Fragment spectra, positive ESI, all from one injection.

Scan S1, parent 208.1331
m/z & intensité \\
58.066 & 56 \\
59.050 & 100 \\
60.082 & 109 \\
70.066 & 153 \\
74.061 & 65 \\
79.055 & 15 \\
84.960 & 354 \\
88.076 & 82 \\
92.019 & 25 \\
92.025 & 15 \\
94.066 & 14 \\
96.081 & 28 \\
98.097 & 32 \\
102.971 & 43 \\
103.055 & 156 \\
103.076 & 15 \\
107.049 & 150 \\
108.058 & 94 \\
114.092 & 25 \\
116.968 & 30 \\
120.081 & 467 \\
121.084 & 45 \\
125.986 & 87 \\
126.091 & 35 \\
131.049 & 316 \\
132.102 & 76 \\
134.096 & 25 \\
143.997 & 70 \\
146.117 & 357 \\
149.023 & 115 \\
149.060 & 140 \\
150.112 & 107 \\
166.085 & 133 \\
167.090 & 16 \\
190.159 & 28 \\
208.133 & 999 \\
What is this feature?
Peaks explained: 131.049 C9H7O+, 120.081 C8H10N+, 103.055 C8H7+, 70.066 C4H8N+. Ion formula C12H18NO2+; adduct and structure open. Estimated probability 0.99. Observed at 1.7 min.

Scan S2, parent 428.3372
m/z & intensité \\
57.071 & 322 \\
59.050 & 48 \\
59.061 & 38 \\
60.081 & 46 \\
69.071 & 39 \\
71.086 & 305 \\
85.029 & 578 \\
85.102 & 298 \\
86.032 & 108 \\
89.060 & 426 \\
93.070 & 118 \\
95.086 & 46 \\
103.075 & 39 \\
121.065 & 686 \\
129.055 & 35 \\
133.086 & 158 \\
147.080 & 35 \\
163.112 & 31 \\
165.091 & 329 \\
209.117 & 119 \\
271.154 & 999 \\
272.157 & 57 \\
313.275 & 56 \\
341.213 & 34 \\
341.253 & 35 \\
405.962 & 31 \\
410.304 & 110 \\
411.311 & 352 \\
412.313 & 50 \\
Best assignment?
Fragments are those of a acylcarnitine. Mass fits CAR 17:1;O, C24H45NO5, as [M+H]+. Observed at 4.1 min.

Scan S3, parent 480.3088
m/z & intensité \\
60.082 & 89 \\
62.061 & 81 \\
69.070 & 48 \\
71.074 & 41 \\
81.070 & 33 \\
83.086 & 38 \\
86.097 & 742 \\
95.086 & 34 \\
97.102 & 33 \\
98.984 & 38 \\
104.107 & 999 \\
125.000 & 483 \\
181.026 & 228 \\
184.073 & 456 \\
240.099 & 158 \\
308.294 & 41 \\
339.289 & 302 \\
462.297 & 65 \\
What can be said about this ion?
Fragment formulas: 184.073 C5H15NO4P+, 181.026 C5H10O5P+, 125.000 C2H6O4P+, 104.107 C5H14NO+, 86.097 C5H12N+, 60.082 C3H10N+. Ion formula C23H47NO7P+; adduct and structure open. Likely class: Glycerophospholipids. Estimated probability 1.00. Observed at 4.3 min.

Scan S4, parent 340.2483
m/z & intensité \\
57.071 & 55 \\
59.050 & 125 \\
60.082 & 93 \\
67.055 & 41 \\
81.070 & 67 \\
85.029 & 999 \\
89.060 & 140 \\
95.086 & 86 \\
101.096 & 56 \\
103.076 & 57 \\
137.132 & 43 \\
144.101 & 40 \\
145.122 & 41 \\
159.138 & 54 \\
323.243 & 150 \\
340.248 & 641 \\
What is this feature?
Fragment formulas: 103.076 C5H11O2+, 95.086 C7H11+, 85.029 C4H5O2+, 81.070 C6H9+, 60.082 C3H10N+, 59.050 C3H7O+. Ion formula C19H34NO4+; adduct and structure open. Likely class: Fatty Acyls. Estimated probability 1.00. Observed at 2.0 min.

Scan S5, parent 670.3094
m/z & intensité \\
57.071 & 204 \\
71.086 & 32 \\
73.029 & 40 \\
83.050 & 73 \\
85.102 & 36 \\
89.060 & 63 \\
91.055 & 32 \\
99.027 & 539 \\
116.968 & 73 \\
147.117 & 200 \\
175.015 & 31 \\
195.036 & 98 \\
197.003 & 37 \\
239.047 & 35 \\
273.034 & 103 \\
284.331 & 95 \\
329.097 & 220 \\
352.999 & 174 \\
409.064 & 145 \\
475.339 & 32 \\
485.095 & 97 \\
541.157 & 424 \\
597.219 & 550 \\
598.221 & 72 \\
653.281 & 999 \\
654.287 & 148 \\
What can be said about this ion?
Fragments: 653.281 C27H50NaO14S+, 597.219 C23H42NaO14S+, 99.027 C5H7S+. Formula only (level 4): C27H53NO14S, [M+Na]+. Observed at 5.3 min.

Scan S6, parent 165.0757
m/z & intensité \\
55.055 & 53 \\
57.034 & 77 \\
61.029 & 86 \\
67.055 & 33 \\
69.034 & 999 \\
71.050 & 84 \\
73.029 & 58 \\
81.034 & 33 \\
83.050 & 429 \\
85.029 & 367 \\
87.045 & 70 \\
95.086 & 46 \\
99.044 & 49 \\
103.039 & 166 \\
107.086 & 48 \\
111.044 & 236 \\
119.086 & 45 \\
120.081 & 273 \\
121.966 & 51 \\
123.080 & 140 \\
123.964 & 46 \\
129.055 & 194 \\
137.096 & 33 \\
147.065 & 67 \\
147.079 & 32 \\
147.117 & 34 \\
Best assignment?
Losses: H4O2 (two waters) to 129.055. C6H14O6, [M+H-H2O]+: Mannitol or an isomer (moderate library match). OC(C(O)CO)C(O)C(O)CO. Compound class: Organic oxygen compounds > Organooxygen compounds. Observed at 1.9 min.

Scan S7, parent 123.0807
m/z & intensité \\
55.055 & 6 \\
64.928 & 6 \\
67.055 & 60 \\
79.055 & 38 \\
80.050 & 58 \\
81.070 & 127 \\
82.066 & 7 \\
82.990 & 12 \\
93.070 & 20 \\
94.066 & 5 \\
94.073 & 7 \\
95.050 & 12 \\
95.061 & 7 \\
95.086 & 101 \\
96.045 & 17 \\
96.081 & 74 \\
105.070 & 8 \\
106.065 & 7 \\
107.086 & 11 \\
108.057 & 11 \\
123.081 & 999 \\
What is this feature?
Peaks explained: 95.086 C7H11+, 95.050 C6H7O+, 93.070 C7H9+, 81.070 C6H9+, 79.055 C6H7+, 67.055 C5H7+. Ion formula C8H11O+; adduct and structure open. Estimated probability 1.00. Observed at 1.8 min.

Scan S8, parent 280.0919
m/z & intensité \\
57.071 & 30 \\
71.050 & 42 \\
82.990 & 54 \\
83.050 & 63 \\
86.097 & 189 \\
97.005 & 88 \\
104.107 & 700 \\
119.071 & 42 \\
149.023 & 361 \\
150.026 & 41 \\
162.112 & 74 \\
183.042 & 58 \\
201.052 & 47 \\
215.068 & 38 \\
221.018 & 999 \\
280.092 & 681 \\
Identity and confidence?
C8H20NO6P, seen as [M+Na]+; assigned to Glycero-3-phosphocholine, C[N+](C)(C)CCOP(=O)([O-])OCC(O)CO. Likely class: Glycerophospholipids. Estimated probability 0.93. Observed at 1.6 min.
Structure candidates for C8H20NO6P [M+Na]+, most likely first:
  Glycero-3-phosphocholine, C[N+](C)(C)CCOP(=O)([O-])OCC(O)CO, p=0.93
  none of these, p=0.07

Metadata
Species: Homo sapiens
Instrument: Q-Exactive MS
Study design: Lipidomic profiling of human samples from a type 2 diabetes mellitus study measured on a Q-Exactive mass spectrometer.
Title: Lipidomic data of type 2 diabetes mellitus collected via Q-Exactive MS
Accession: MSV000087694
